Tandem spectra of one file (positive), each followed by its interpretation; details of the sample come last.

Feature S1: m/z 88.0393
60.0445/16 C2H6NO+ (loss of CO)
60.0812/4
70.0288/13 C3H4NO+ (loss of H2O)
70.0651/32
71.0127/56 C3H3O2+ (loss of NH3)
72.9980/11
88.0392/100 C3H6NO2+ precursor
-> Ion formula C3H6NO2+; adduct and structure open. May be an in-source fragment. Eluted at 0.6 min.

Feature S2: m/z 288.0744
85.0286/7 C4H5O2+
97.0283/17 C5H5O2+
107.9662/7
126.0218/100 C2H8NO3S+
127.0396/6 C6H7O3+
138.0219/32 C3H8NO3S+
164.9306/8
168.0327/36 C4H10NO4S+
168.9640/9
169.9843/14
186.9128/12
192.0333/5 C6H10NO4S+ (loss of C2H8O4)
204.0324/12 C7H10NO4S+ (loss of CH8O4)
228.0399/9
229.9806/10
234.0443/6
252.0515/41
270.0641/54 C8H16NO7S+ (loss of H2O)
-> Ion C8H18NO8S+, likely [M+H]+ of C8H17NO8S; structure open. Eluted at 0.6 min.
Candidates for C8H17NO8S [M+H]+, with the chance of each: O=C(CNCCS(=O)(=O)O)C(O)C(O)C(O)CO: 0.24; O=CC(NCCS(=O)(=O)O)C(O)C(O)C(O)CO (in silico): 0.12; other: 0.64

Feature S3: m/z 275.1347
83.0603/24 C4H7N2+
84.0443/66 C4H6NO+
101.0710/7 C4H9N2O+
128.0818/5 C5H10N3O+
129.0656/23 C5H9N2O2+
130.0498/36 C5H8NO3+
142.9488/6
147.0765/14 C5H11N2O3+
167.0822/4
195.0757/9 C9H11N2O3+ (loss of CH8N2O2)
212.1028/6 C9H14N3O3+ (loss of CH5NO2)
213.0862/7 C9H13N2O4+ (loss of CH6N2O)
223.0713/17
240.0974/31 C10H14N3O4+ (loss of H2O + NH3)
241.0812/46
257.1238/100 C10H17N4O4+ (loss of H2O)
258.1080/44 C10H16N3O5+ (loss of NH3)
275.1353/4 C10H19N4O5+ precursor
-> Ion C10H19N4O5+, likely [M+H]+ of C10H18N4O5; structure open. Eluted at 0.6 min.
Candidates for C10H18N4O5 [M+H]+, with the chance of each: H-Gln-Gln-OH, NC(=O)CCC(N)C(=O)NC(CCC(N)=O)C(=O)O: 0.17; Glutaminyl-Gamma-glutamate, NC(=O)CCC(N)C(=O)NC(=O)CCC(N)C(=O)O: 0.03; other: 0.80

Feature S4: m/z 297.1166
60.0556/2
123.0527/13 C4H8N2NaO+
136.0613/6 C4H10NO4+
151.0474/13 C5H8N2NaO2+
152.0309/9
164.9278/10
165.0007/2
169.0581/22 C5H10N2NaO3+
178.0093/1
180.8999/8
199.9894/1
252.0970/3
262.0790/1
263.0623/3
278.8657/4
279.1055/3 C10H16N4NaO4+ (loss of H2O)
280.0896/17 C10H15N3NaO5+ (loss of NH3)
297.1162/100 C10H18N4NaO5+ precursor
-> Ion C10H18N4NaO5+, likely [M+Na]+ of C10H18N4O5; structure open. Eluted at 0.6 min.
Candidates for C10H18N4O5 [M+Na]+, with the chance of each: H-Gln-Gln-OH, NC(=O)CCC(N)C(=O)NC(CCC(N)=O)C(=O)O: 0.49; NC(=O)CCC(NC(=O)CCC(N)C(N)=O)C(=O)O (in silico): 0.03; other: 0.48

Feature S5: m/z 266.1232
80.9478/7
86.0603/5 C4H8NO+
87.0439/6 C4H7O2+
97.0281/5 C5H5O2+
98.0599/12 C5H8NO+
98.9754/4
104.0703/3
116.0704/7 C5H10NO2+
164.9222/7
182.0811/9 C9H12NO3+ (loss of CH8O4)
194.0818/4
212.0915/4 C10H14NO4+ (loss of 3 H2O)
230.1019/20 C10H16NO5+ (loss of 2 H2O)
248.1126/100 C10H18NO6+ (loss of H2O)
249.1161/4
266.1230/20 C10H20NO7+ precursor
-> Ion C10H20NO7+, likely [M+H]+ of C10H19NO7; structure open. Eluted at 0.7 min.
Candidates for C10H19NO7 [M+H]+, with the chance of each: 1-[(3-carboxypropyl)amino]-1-deoxy-fructofuranose, O=C(O)CCCNCC1(O)OC(CO)C(O)C1O: 0.30; O=C(O)CCCNCC1(O)OCC(O)C(O)C1O: 0.09; O=C(O)CCCNC1C(O)OC(CO)C(O)C1O: 0.06; O=C(O)CCCNCC(=O)C(O)C(O)C(O)CO: 0.04; O=C(O)CCCNCC1OC(O)(CO)C(O)C1O: 0.03; other: 0.48

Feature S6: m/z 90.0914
55.0544/57 C4H7+ (loss of H2O + NH3)
72.9369/6
73.0647/100 C4H9O+ (loss of NH3)
90.0912/22 C4H12NO+ precursor
-> Ion formula C4H12NO+; adduct and structure open. Eluted at 0.7 min.
Candidates for C4H11NO [M+H]+, with the chance of each: 4-Amino-1-butanol, NCCCCO: 0.12; other: 0.88

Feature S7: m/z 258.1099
80.9480/10
82.9447/6
84.0445/5 C4H6NO+
86.0960/6 C5H12N+
104.1068/100 C5H14NO+
124.9996/12 C2H6O4P+
164.9295/16
184.0732/9 C5H15NO4P+ (loss of C3H6O2)
199.9906/4
202.9115/7
222.8914/4
229.9250/3
258.1089/40 C8H21NO6P+ precursor
-> Ion formula C8H21NO6P+; adduct and structure open. Eluted at 0.8 min.

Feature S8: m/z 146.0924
60.0554/7
84.0442/3
84.9596/13
86.0599/31 C4H8NO+ (loss of CH4N2O)
86.0962/5
87.0439/43 C4H7O2+ (loss of CH5N3)
90.9477/12
104.0700/16 C4H10NO2+ (loss of CH2N2)
111.0547/6 C5H7N2O+ (loss of H2O + NH3)
116.9651/3
118.9421/3
128.0819/11 C5H10N3O+ (loss of H2O)
129.0657/5 C5H9N2O2+ (loss of NH3)
130.0497/4
131.9817/4
132.9785/6
136.9532/6
146.0924/100 C5H12N3O2+ precursor
-> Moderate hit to 4-guanidinobutanoic acid, N=C(N)NCCCC(=O)O; C5H11N3O2 as [M+H]+. The formula is firmer than the structure. Eluted at 0.9 min.

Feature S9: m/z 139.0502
84.9596/3
93.0446/6 C5H5N2+ (loss of CH2O2)
95.0604/11 C5H7N2+ (loss of CO2)
121.0395/60 C6H5N2O+ (loss of H2O)
139.0500/100 C6H7N2O2+ precursor
-> [M+H]+, C6H6N2O2, O=C(O)C=Cc1cnc[nH]1, Urocanic acid [level 2]. Eluted at 1.0 min.

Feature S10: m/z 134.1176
84.9596/32
86.0963/94 C5H12N+ (loss of CH4O2)
102.9701/6
116.1068/6 C6H14NO+ (loss of H2O)
117.1147/3
134.1173/100 C6H16NO2+ precursor
-> Ion formula C6H16NO2+; adduct and structure open. Eluted at 1.0 min.

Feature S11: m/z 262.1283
72.0808/25 C4H10N+
84.0807/10 C5H10N+
87.0316/5
97.0280/12 C5H5O2+
102.0914/6 C5H12NO+
114.0912/5 C6H12NO+
118.0860/26 C5H12NO2+
127.0391/10 C6H7O3+
130.0859/20 C6H12NO2+
143.0579/7
150.0921/5 C9H12NO+
161.0687/7
196.0961/6 C10H14NO3+ (loss of CH6O3)
198.1121/27 C10H16NO3+ (loss of CH2O2 + H2O)
216.1230/79 C10H18NO4+ (loss of CH2O2)
234.1353/12
244.1172/66 C11H18NO5+ (loss of H2O)
262.1289/100 C11H20NO6+ precursor
-> Ion formula C11H20NO6+; adduct and structure open. Eluted at 1.1 min.

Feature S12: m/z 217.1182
70.0651/9 C4H8N+
74.0600/22 C3H8NO+
84.9594/10
116.0704/100 C5H10NO2+
129.0702/3
170.9138/20
170.9635/4
173.0797/4
183.9119/28
184.9689/7
188.9242/38
198.9169/4
198.9542/7
198.9868/10
199.1073/9 C9H15N2O3+ (loss of H2O)
199.9433/9
201.9221/17
202.9645/5
-> Ion C9H17N2O4+, likely [M+H]+ of C9H16N2O4; structure open. Eluted at 1.6 min.
Candidates for C9H16N2O4 [M+H]+, with the chance of each: H-thr-pro-oh, CC(O)C(N)C(=O)N1CCCC1C(=O)O: 0.19; other: 0.81

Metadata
Species named by the depositors: Mus musculus
Acquired on: Q Exactive HF
Study: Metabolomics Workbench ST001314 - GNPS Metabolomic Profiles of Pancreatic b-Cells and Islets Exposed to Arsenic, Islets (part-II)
